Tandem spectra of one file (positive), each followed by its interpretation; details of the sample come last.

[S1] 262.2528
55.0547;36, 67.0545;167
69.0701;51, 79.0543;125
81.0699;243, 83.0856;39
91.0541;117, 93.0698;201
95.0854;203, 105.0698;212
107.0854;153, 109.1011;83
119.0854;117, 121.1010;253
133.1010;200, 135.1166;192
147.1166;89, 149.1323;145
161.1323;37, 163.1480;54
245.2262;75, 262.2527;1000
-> Ion formula C18H32N+; adduct and structure open. (p = 1.00). Observed at 272 s.
Peaks:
  m/z 55.0547 C4H7+
  m/z 67.0545 C5H7+
  m/z 69.0701 C5H9+
  m/z 79.0543 C6H7+
  m/z 81.0699 C6H9+
  m/z 83.0856 C6H11+
  m/z 91.0541 C7H7+
  m/z 93.0698 C7H9+
  m/z 95.0854 C7H11+
  m/z 105.0698 C8H9+
  m/z 107.0854 C8H11+
  m/z 109.1011 C8H13+
  m/z 119.0854 C9H11+
  m/z 133.1010 C10H13+
  m/z 135.1166 C10H15+
  m/z 147.1166 C11H15+
  m/z 149.1323 C11H17+
  m/z 161.1323 C12H17+
  m/z 163.1480 C12H19+ (C6H13N lost)
  m/z 245.2262 C18H29+ (NH3 lost)
  m/z 262.2527 C18H32N+ (precursor)

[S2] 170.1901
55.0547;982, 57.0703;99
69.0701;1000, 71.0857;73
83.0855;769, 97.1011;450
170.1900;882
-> Ion formula C11H24N+; adduct and structure open. Class: Organonitrogen compounds. (p = 1.00). Observed at 273 s.
Peaks:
  m/z 55.0547 C4H7+
  m/z 57.0703 C4H9+
  m/z 69.0701 C5H9+
  m/z 71.0857 C5H11+ (C6H13N lost)
  m/z 83.0855 C6H11+ (C5H13N lost)
  m/z 97.1011 C7H13+ (C4H11N lost)
  m/z 170.1900 C11H24N+ (precursor)

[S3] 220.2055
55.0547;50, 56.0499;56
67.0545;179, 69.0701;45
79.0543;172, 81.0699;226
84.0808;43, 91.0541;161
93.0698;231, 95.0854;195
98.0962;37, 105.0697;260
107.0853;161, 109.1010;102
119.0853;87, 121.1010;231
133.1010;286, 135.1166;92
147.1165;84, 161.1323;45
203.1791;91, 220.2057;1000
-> Ion formula C15H26N+; adduct and structure open. (p = 1.00). Observed at 262 s.
Peaks:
  m/z 55.0547 C4H7+
  m/z 56.0499 C3H6N+
  m/z 67.0545 C5H7+
  m/z 69.0701 C5H9+
  m/z 79.0543 C6H7+
  m/z 81.0699 C6H9+
  m/z 84.0808 C5H10N+
  m/z 91.0541 C7H7+
  m/z 93.0698 C7H9+
  m/z 95.0854 C7H11+
  m/z 98.0962 C6H12N+
  m/z 105.0697 C8H9+
  m/z 107.0853 C8H11+
  m/z 109.1010 C8H13+
  m/z 119.0853 C9H11+
  m/z 133.1010 C10H13+ (C5H13N lost)
  m/z 135.1166 C10H15+ (C5H11N lost)
  m/z 147.1165 C11H15+ (C4H11N lost)
  m/z 161.1323 C12H17+ (C3H9N lost)
  m/z 203.1791 C15H23+ (NH3 lost)
  m/z 220.2057 C15H26N+ (precursor)

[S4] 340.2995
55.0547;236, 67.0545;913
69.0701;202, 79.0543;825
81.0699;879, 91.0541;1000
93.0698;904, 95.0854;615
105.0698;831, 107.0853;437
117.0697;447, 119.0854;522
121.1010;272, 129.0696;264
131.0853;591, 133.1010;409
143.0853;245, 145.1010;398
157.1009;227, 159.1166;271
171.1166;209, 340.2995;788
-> Ion formula probably C24H38N+. (p = 0.59). Observed at 263 s.
Peaks:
  m/z 55.0547 C4H7+
  m/z 67.0545 C5H7+
  m/z 69.0701 C5H9+
  m/z 79.0543 C6H7+
  m/z 81.0699 C6H9+
  m/z 91.0541 C7H7+
  m/z 93.0698 C7H9+
  m/z 95.0854 C7H11+
  m/z 105.0698 C8H9+
  m/z 107.0853 C8H11+
  m/z 117.0697 C9H9+
  m/z 119.0854 C9H11+
  m/z 129.0696 C10H9+
  m/z 131.0853 C10H11+
  m/z 133.1010 C10H13+
  m/z 143.0853 C11H11+
  m/z 145.1010 C11H13+
  m/z 157.1009 C12H13+
  m/z 159.1166 C12H15+
  m/z 171.1166 C13H15+
  m/z 340.2995 C24H38N+ (precursor)

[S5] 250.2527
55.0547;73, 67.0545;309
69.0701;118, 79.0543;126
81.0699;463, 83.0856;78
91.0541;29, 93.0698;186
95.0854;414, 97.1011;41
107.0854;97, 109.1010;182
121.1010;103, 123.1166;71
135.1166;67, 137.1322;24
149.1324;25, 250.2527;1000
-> Ion formula C17H32N+; adduct and structure open. (p = 1.00). Observed at 274 s.
Peaks:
  m/z 55.0547 C4H7+
  m/z 67.0545 C5H7+
  m/z 69.0701 C5H9+
  m/z 79.0543 C6H7+
  m/z 81.0699 C6H9+
  m/z 83.0856 C6H11+
  m/z 91.0541 C7H7+
  m/z 93.0698 C7H9+
  m/z 95.0854 C7H11+
  m/z 97.1011 C7H13+
  m/z 107.0854 C8H11+
  m/z 109.1010 C8H13+
  m/z 123.1166 C9H15+
  m/z 135.1166 C10H15+
  m/z 137.1322 C10H17+
  m/z 149.1324 C11H17+
  m/z 250.2527 C17H32N+ (precursor)

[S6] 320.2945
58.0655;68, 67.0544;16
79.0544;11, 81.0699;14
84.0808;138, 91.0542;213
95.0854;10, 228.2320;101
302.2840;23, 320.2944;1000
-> Likely formula C21H38NO ([M]+, ion C21H38NO+). Class: Benzene and substituted derivatives. (p = 0.70). Observed at 266 s.
Possible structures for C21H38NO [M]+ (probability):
  benzyl-(2-hydroxydodecyl)-dimethylazanium, CCCCCCCCCCC(O)C[N+](C)(C)Cc1ccccc1: 21%
  benzyl-(11-hydroxydodecyl)-dimethylazanium, CC(O)CCCCCCCCCC[N+](C)(C)Cc1ccccc1: 5%
  benzyl-(12-hydroxydodecyl)-dimethylazanium, C[N+](C)(CCCCCCCCCCCCO)Cc1ccccc1: 4%
  other: 70%
Peaks:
  m/z 58.0655 C3H8N+
  m/z 67.0544 C5H7+
  m/z 79.0544 C6H7+
  m/z 81.0699 C6H9+
  m/z 84.0808 C5H10N+
  m/z 91.0542 C7H7+
  m/z 95.0854 C7H11+
  m/z 228.2320 C14H30NO+ (C7H8 lost)
  m/z 302.2840 C21H36N+ (H2O lost)
  m/z 320.2944 C21H38NO+ (precursor)

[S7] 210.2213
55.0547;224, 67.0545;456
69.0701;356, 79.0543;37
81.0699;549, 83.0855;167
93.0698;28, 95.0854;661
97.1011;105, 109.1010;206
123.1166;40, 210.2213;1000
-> Ion formula C14H28N+; adduct and structure open. (p = 1.00). Observed at 273 s.
Peaks:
  m/z 55.0547 C4H7+
  m/z 67.0545 C5H7+
  m/z 69.0701 C5H9+
  m/z 79.0543 C6H7+
  m/z 81.0699 C6H9+
  m/z 83.0855 C6H11+
  m/z 93.0698 C7H9+
  m/z 95.0854 C7H11+
  m/z 97.1011 C7H13+
  m/z 109.1010 C8H13+
  m/z 123.1166 C9H15+ (C5H13N lost)
  m/z 210.2213 C14H28N+ (precursor)

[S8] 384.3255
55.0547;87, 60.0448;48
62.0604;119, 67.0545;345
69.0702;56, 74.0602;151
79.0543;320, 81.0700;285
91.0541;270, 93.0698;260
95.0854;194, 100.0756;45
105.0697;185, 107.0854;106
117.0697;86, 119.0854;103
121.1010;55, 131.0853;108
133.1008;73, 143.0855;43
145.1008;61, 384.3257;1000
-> Ion formula C26H42NO+; adduct and structure open. (p = 0.99). Observed at 262 s.
Peaks:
  m/z 55.0547 C4H7+
  m/z 60.0448 C2H6NO+
  m/z 62.0604 C2H8NO+
  m/z 67.0545 C5H7+
  m/z 69.0702 C5H9+
  m/z 74.0602 C3H8NO+
  m/z 79.0543 C6H7+
  m/z 81.0700 C6H9+
  m/z 91.0541 C7H7+
  m/z 93.0698 C7H9+
  m/z 95.0854 C7H11+
  m/z 100.0756 C5H10NO+
  m/z 105.0697 C8H9+
  m/z 107.0854 C8H11+
  m/z 117.0697 C9H9+
  m/z 119.0854 C9H11+
  m/z 131.0853 C10H11+
  m/z 133.1008 C10H13+
  m/z 143.0855 C11H11+
  m/z 145.1008 C11H13+
  m/z 384.3257 C26H42NO+ (precursor)

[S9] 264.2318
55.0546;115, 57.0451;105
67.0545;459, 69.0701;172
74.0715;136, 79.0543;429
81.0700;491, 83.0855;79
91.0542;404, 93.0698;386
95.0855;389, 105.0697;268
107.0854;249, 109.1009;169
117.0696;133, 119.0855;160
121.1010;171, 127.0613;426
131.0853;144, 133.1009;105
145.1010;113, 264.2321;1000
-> Ion formula C17H30NO+; adduct and structure open. (p = 0.99). Observed at 268 s.
Peaks:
  m/z 55.0546 C4H7+
  m/z 67.0545 C5H7+
  m/z 69.0701 C5H9+
  m/z 79.0543 C6H7+
  m/z 81.0700 C6H9+
  m/z 83.0855 C6H11+
  m/z 91.0542 C7H7+
  m/z 93.0698 C7H9+
  m/z 95.0855 C7H11+
  m/z 105.0697 C8H9+
  m/z 107.0854 C8H11+
  m/z 109.1009 C8H13+
  m/z 117.0696 C9H9+
  m/z 119.0855 C9H11+
  m/z 131.0853 C10H11+
  m/z 133.1009 C10H13+
  m/z 145.1010 C11H13+
  m/z 264.2321 C17H30NO+ (precursor)

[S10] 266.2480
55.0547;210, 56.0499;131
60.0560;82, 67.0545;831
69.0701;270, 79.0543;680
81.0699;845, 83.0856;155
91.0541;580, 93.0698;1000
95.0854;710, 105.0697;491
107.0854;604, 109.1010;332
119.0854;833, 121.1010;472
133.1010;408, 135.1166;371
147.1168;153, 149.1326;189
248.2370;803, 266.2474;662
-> Ion formula C17H32NO+; adduct and structure open. (p = 1.00). Observed at 265 s.
Peaks:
  m/z 55.0547 C4H7+
  m/z 56.0499 C3H6N+
  m/z 67.0545 C5H7+
  m/z 69.0701 C5H9+
  m/z 79.0543 C6H7+
  m/z 81.0699 C6H9+
  m/z 83.0856 C6H11+
  m/z 91.0541 C7H7+
  m/z 93.0698 C7H9+
  m/z 95.0854 C7H11+
  m/z 105.0697 C8H9+
  m/z 107.0854 C8H11+
  m/z 109.1010 C8H13+
  m/z 119.0854 C9H11+
  m/z 133.1010 C10H13+
  m/z 135.1166 C10H15+
  m/z 149.1326 C11H17+
  m/z 248.2370 C17H30N+ (H2O lost)
  m/z 266.2474 C17H32NO+ (precursor)

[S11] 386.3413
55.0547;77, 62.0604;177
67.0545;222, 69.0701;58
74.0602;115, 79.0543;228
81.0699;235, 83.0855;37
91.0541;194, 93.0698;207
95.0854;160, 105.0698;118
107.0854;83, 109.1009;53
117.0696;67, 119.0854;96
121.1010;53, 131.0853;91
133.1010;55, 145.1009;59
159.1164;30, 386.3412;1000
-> Ion formula C26H44NO+; adduct and structure open. (p = 0.99). Observed at 273 s.
Peaks:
  m/z 55.0547 C4H7+
  m/z 62.0604 C2H8NO+
  m/z 67.0545 C5H7+
  m/z 69.0701 C5H9+
  m/z 74.0602 C3H8NO+
  m/z 79.0543 C6H7+
  m/z 81.0699 C6H9+
  m/z 83.0855 C6H11+
  m/z 91.0541 C7H7+
  m/z 93.0698 C7H9+
  m/z 95.0854 C7H11+
  m/z 105.0698 C8H9+
  m/z 107.0854 C8H11+
  m/z 109.1009 C8H13+
  m/z 117.0696 C9H9+
  m/z 119.0854 C9H11+
  m/z 131.0853 C10H11+
  m/z 133.1010 C10H13+
  m/z 145.1009 C11H13+
  m/z 159.1164 C12H15+
  m/z 386.3412 C26H44NO+ (precursor)

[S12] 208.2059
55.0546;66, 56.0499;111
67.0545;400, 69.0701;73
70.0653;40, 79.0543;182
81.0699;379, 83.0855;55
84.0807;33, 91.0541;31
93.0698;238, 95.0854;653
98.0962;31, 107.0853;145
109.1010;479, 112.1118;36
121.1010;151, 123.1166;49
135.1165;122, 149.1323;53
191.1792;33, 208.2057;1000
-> Likely formula C14H25N ([M+H]+, ion C14H26N+). (p = 0.72). Observed at 272 s.
Peaks:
  m/z 55.0546 C4H7+
  m/z 56.0499 C3H6N+
  m/z 67.0545 C5H7+
  m/z 69.0701 C5H9+
  m/z 70.0653 C4H8N+
  m/z 79.0543 C6H7+
  m/z 81.0699 C6H9+
  m/z 83.0855 C6H11+
  m/z 84.0807 C5H10N+
  m/z 91.0541 C7H7+
  m/z 93.0698 C7H9+
  m/z 95.0854 C7H11+
  m/z 98.0962 C6H12N+
  m/z 107.0853 C8H11+
  m/z 109.1010 C8H13+ (C6H13N lost)
  m/z 112.1118 C7H14N+ (C7H12 lost)
  m/z 123.1166 C9H15+ (C5H11N lost)
  m/z 135.1165 C10H15+ (C4H11N lost)
  m/z 149.1323 C11H17+ (C3H9N lost)
  m/z 191.1792 C14H23+ (NH3 lost)
  m/z 208.2057 C14H26N+ (precursor)

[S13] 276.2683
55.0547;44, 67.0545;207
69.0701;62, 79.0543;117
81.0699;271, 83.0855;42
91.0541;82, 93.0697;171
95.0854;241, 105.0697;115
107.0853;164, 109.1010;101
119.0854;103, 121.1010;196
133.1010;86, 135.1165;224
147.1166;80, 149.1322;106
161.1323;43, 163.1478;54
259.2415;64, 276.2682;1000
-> Ion formula C19H34N+; adduct and structure open. (p = 1.00). Observed at 273 s.
Peaks:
  m/z 55.0547 C4H7+
  m/z 67.0545 C5H7+
  m/z 69.0701 C5H9+
  m/z 79.0543 C6H7+
  m/z 81.0699 C6H9+
  m/z 83.0855 C6H11+
  m/z 91.0541 C7H7+
  m/z 93.0697 C7H9+
  m/z 95.0854 C7H11+
  m/z 105.0697 C8H9+
  m/z 107.0853 C8H11+
  m/z 109.1010 C8H13+
  m/z 119.0854 C9H11+
  m/z 133.1010 C10H13+
  m/z 135.1165 C10H15+
  m/z 147.1166 C11H15+
  m/z 149.1322 C11H17+
  m/z 161.1323 C12H17+
  m/z 163.1478 C12H19+
  m/z 259.2415 C19H31+ (NH3 lost)
  m/z 276.2682 C19H34N+ (precursor)

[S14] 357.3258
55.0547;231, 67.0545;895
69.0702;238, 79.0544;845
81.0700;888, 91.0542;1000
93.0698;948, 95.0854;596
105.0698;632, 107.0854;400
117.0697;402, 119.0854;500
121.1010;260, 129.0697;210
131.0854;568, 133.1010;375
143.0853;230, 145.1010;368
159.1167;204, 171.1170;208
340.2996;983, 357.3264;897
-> Likely formula C24H40N2 ([M+H]+, ion C24H41N2+). (p = 0.98). Observed at 264 s.
Peaks:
  m/z 55.0547 C4H7+
  m/z 67.0545 C5H7+
  m/z 69.0702 C5H9+
  m/z 79.0544 C6H7+
  m/z 81.0700 C6H9+
  m/z 91.0542 C7H7+
  m/z 93.0698 C7H9+
  m/z 95.0854 C7H11+
  m/z 105.0698 C8H9+
  m/z 107.0854 C8H11+
  m/z 117.0697 C9H9+
  m/z 119.0854 C9H11+
  m/z 129.0697 C10H9+
  m/z 131.0854 C10H11+
  m/z 133.1010 C10H13+
  m/z 143.0853 C11H11+
  m/z 145.1010 C11H13+
  m/z 159.1167 C12H15+
  m/z 171.1170 C13H15+
  m/z 340.2996 C24H38N+ (NH3 lost)
  m/z 357.3264 C24H41N2+ (precursor)

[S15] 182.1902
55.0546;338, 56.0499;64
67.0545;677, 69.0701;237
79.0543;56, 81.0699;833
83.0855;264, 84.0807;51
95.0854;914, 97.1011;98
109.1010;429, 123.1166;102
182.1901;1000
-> Ion formula C12H24N+; adduct and structure open. (p = 0.99). Observed at 272 s.
Peaks:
  m/z 55.0546 C4H7+
  m/z 56.0499 C3H6N+
  m/z 67.0545 C5H7+
  m/z 69.0701 C5H9+
  m/z 79.0543 C6H7+
  m/z 81.0699 C6H9+
  m/z 83.0855 C6H11+ (C6H13N lost)
  m/z 84.0807 C5H10N+ (C7H14 lost)
  m/z 95.0854 C7H11+ (C5H13N lost)
  m/z 97.1011 C7H13+ (C5H11N lost)
  m/z 109.1010 C8H13+ (C4H11N lost)
  m/z 123.1166 C9H15+ (C3H9N lost)
  m/z 182.1901 C12H24N+ (precursor)

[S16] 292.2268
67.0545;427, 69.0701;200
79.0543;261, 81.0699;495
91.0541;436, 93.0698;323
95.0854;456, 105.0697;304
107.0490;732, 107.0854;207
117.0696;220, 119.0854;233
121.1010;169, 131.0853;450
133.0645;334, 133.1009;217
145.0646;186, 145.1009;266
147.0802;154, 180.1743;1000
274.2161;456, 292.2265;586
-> Ion formula C18H30NO2+; adduct and structure open. (p = 0.99). Observed at 273 s.
Peaks:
  m/z 67.0545 C5H7+
  m/z 69.0701 C5H9+
  m/z 79.0543 C6H7+
  m/z 81.0699 C6H9+
  m/z 91.0541 C7H7+
  m/z 93.0698 C7H9+
  m/z 95.0854 C7H11+
  m/z 105.0697 C8H9+
  m/z 107.0490 C7H7O+
  m/z 107.0854 C8H11+
  m/z 117.0696 C9H9+
  m/z 119.0854 C9H11+
  m/z 131.0853 C10H11+
  m/z 133.0645 C9H9O+
  m/z 133.1009 C10H13+
  m/z 145.0646 C10H9O+
  m/z 145.1009 C11H13+
  m/z 147.0802 C10H11O+
  m/z 180.1743 C12H22N+
  m/z 274.2161 C18H28NO+ (H2O lost)
  m/z 292.2265 C18H30NO2+ (precursor)

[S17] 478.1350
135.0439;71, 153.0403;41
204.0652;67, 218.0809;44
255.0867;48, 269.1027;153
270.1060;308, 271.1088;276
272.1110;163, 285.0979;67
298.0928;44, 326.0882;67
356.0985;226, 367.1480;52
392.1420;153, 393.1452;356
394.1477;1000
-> Not annotated. Observed at 264 s.

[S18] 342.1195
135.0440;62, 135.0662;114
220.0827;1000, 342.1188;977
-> Likely formula C16H15N5O4 ([M+H]+, ion C16H16N5O4+). (p = 0.95). Observed at 267 s.
Possible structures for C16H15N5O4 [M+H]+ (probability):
  clathridine A, CN1C(=O)N=C(Nc2nc(Cc3ccc4c(c3)OCO4)cn2C)C1=O: 45%
  CNC1=NC(=Nc2nc(Cc3ccc4c(c3)OCO4)cn2C)C(=O)O1: 20%
  other: 35%
Peaks:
  m/z 135.0440 C8H7O2+
  m/z 135.0662 C6H7N4+
  m/z 220.0827 C9H10N5O2+
  m/z 342.1188 C16H16N5O4+ (precursor)

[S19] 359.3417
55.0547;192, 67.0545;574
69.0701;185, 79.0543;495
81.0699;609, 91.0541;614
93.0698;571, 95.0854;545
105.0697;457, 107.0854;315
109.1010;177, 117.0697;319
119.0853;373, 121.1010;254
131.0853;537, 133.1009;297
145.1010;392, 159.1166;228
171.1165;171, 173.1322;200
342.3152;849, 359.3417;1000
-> Likely formula C24H42N2 ([M+H]+, ion C24H43N2+). (p = 0.87). Observed at 273 s.
Peaks:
  m/z 55.0547 C4H7+
  m/z 67.0545 C5H7+
  m/z 69.0701 C5H9+
  m/z 79.0543 C6H7+
  m/z 81.0699 C6H9+
  m/z 91.0541 C7H7+
  m/z 93.0698 C7H9+
  m/z 95.0854 C7H11+
  m/z 105.0697 C8H9+
  m/z 107.0854 C8H11+
  m/z 109.1010 C8H13+
  m/z 117.0697 C9H9+
  m/z 119.0853 C9H11+
  m/z 131.0853 C10H11+
  m/z 133.1009 C10H13+
  m/z 145.1010 C11H13+
  m/z 159.1166 C12H15+
  m/z 171.1165 C13H15+
  m/z 173.1322 C13H17+
  m/z 342.3152 C24H40N+ (NH3 lost)
  m/z 359.3417 C24H43N2+ (precursor)

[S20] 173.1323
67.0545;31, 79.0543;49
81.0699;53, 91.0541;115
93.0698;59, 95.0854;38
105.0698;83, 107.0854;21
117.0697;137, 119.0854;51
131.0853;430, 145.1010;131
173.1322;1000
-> Ion formula C13H17+; adduct and structure open. (p = 0.99). Observed at 274 s.
Peaks:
  m/z 67.0545 C5H7+
  m/z 79.0543 C6H7+ (C7H10 lost)
  m/z 81.0699 C6H9+ (C7H8 lost)
  m/z 91.0541 C7H7+ (C6H10 lost)
  m/z 93.0698 C7H9+ (C6H8 lost)
  m/z 95.0854 C7H11+ (C6H6 lost)
  m/z 105.0698 C8H9+ (C5H8 lost)
  m/z 107.0854 C8H11+ (C5H6 lost)
  m/z 117.0697 C9H9+ (C4H8 lost)
  m/z 119.0854 C9H11+ (C4H6 lost)
  m/z 131.0853 C10H11+ (C3H6 lost)
  m/z 145.1010 C11H13+ (C2H4 lost)
  m/z 173.1322 C13H17+ (precursor)

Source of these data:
Source given for the study: environmental samples
Acquired on: Q Exactive
Study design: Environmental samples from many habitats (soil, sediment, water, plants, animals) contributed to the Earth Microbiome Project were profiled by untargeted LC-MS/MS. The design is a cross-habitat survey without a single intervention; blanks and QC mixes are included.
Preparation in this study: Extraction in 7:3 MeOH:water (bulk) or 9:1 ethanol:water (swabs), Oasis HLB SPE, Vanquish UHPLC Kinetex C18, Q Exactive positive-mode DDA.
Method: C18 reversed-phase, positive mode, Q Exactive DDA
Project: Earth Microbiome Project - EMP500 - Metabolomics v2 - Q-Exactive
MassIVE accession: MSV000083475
